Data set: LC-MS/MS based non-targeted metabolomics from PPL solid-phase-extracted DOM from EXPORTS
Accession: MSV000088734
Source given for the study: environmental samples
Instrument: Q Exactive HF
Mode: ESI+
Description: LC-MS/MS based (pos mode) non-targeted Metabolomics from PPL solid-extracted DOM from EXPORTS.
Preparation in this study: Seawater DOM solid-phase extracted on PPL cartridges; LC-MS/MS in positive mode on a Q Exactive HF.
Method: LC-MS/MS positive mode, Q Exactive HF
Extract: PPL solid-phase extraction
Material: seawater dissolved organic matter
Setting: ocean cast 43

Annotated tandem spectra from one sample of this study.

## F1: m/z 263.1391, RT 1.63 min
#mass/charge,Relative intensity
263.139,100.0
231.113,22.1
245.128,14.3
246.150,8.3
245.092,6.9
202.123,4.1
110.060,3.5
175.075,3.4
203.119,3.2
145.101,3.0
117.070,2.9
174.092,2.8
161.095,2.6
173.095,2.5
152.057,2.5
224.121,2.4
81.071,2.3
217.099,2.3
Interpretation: Composition C14H19N2O3+; not identified further. Estimated probability 0.98.
Peak formulas, by exact mass: 263.139: C14H19N2O3+ (precursor) | 245.128: C14H17N2O2+ | 231.113: C13H15N2O2+ | 203.119: C12H15N2O+ | 202.123: C13H16NO+ | 175.075: C11H11O2+ | 174.092: C11H12NO+ | 145.101: C11H13+ | 117.070: C9H9+ | 110.060: C6H8NO+ | 81.071: C6H9+

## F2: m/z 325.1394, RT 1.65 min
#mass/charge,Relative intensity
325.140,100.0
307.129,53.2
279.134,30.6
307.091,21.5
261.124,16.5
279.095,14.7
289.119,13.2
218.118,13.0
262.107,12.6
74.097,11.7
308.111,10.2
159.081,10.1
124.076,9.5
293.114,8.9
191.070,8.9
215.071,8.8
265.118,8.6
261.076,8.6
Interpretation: Composition C15H21N2O6+; not identified further. Estimated probability 0.97.
Peak formulas, by exact mass: 325.140: C15H21N2O6+ (precursor) | 307.129: C15H19N2O5+ | 293.114: C14H17N2O5+ | 289.119: C15H17N2O4+ | 279.134: C14H19N2O4+ | 265.118: C13H17N2O4+ | 262.107: C14H16NO4+ | 261.124: C14H17N2O3+ | 261.076: C14H13O5+ | 218.118: C13H16NO2+ | 215.071: C13H11O3+ | 191.070: C11H11O3+ | 159.081: C11H11O+ | 124.076: C7H10NO+ | 74.097: C4H12N+

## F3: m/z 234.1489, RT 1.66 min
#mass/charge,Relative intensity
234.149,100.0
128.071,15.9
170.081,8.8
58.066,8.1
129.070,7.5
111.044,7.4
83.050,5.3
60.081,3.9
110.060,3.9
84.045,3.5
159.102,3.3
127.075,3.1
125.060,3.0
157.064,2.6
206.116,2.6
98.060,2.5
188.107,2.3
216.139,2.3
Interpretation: Composition C14H20NO2+; not identified further. Estimated probability 0.93.
Peak formulas, by exact mass: 234.149: C14H20NO2+ (precursor) | 216.139: C14H18NO+ | 188.107: C12H14NO+ | 157.064: C11H9O+ | 129.070: C10H9+ | 128.071: C6H10NO2+ | 127.075: C7H11O2+ | 125.060: C7H9O2+ | 111.044: C6H7O2+ | 110.060: C6H8NO+ | 98.060: C5H8NO+ | 84.045: C4H6NO+ | 83.050: C5H7O+ | 60.081: C3H10N+ | 58.066: C3H8N+

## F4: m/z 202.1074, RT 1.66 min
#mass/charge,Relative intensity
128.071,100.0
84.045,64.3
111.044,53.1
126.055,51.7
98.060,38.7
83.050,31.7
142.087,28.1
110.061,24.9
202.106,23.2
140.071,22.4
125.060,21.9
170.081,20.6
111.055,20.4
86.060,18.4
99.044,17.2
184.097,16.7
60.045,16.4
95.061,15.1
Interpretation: Composition C9H16NO4+; not identified further. Estimated probability 1.00.
Peak formulas, by exact mass: 202.106: C9H16NO4+ (precursor) | 184.097: C9H14NO3+ | 170.081: C8H12NO3+ | 142.087: C7H12NO2+ | 140.071: C7H10NO2+ | 128.071: C6H10NO2+ | 126.055: C6H8NO2+ | 125.060: C7H9O2+ | 111.044: C6H7O2+ | 110.061: C6H8NO+ | 99.044: C5H7O2+ | 98.060: C5H8NO+ | 86.060: C4H8NO+ | 84.045: C4H6NO+ | 83.050: C5H7O+ | 60.045: C2H6NO+

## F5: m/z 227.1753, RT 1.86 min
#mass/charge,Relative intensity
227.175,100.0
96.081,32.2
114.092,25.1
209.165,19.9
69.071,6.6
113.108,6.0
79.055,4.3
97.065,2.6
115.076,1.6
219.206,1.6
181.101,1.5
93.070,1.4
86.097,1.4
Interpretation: Composition C12H23N2O2+; not identified further. Estimated probability 0.99.
Peak formulas, by exact mass: 227.175: C12H23N2O2+ (precursor) | 209.165: C12H21N2O+ | 115.076: C6H11O2+ | 114.092: C6H12NO+ | 113.108: C6H13N2+ | 97.065: C6H9O+ | 96.081: C6H10N+ | 93.070: C7H9+ | 86.097: C5H12N+ | 79.055: C6H7+ | 69.071: C5H9+

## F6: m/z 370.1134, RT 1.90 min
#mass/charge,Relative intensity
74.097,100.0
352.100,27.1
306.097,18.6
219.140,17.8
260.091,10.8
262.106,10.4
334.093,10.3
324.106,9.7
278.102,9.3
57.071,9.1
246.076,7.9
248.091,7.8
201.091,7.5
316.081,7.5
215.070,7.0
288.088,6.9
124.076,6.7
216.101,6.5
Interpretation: Likely formula C16H19NO9 ([M+H]+, ion C16H20NO9+). Estimated probability 0.84.
Possible structures for C16H19NO9 [M+H]+ (probability): 8% CC1C(=O)CC2(O)C13CC(OC(=O)C3O)C(O)(C(=O)O)C21CNC(=O)C1 (in silico) | 3% CC1CCC2(O)C13CC(OC(=O)C3O)C(NC=O)(C(=O)O)C21COC1=O (in silico) | 89% something else
Peak formulas, by exact mass: 334.093: C16H16NO7+ | 306.097: C15H16NO6+ | 288.088: C15H14NO5+ | 278.102: C14H16NO5+ | 246.076: C13H12NO4+ | 215.070: C13H11O3+ | 201.091: C13H13O2+ | 124.076: C7H10NO+ | 74.097: C4H12N+ | 57.071: C4H9+

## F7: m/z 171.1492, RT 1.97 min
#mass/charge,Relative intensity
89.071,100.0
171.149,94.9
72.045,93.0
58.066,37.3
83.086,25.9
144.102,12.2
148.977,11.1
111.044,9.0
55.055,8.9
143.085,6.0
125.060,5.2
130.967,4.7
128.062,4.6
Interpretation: Likely formula C9H18N2O ([M+H]+, ion C9H19N2O+). Estimated probability 0.95.
Possible structures for C9H18N2O [M+H]+ (probability): 44% 3-Cyclohexyl-1,1-dimethylurea, CN(C)C(=O)NC1CCCCC1 | 56% something else
Peak formulas, by exact mass: 171.149: C9H19N2O+ (precursor) | 89.071: C3H9N2O+ | 83.086: C6H11+ | 72.045: C3H6NO+ | 58.066: C3H8N+ | 55.055: C4H7+

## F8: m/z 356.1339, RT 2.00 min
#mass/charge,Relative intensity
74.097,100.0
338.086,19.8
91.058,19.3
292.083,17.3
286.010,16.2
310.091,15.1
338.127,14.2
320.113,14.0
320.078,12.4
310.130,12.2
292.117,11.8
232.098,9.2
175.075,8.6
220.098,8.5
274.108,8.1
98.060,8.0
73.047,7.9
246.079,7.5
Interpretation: Composition C16H22NO8+; not identified further. Estimated probability 0.93.
Peak formulas, by exact mass: 320.113: C16H18NO6+ | 310.130: C15H20NO6+ | 292.083: C14H14NO6+ | 274.108: C15H16NO4+ | 232.098: C13H14NO3+ | 220.098: C12H14NO3+ | 175.075: C11H11O2+ | 98.060: C5H8NO+ | 74.097: C4H12N+
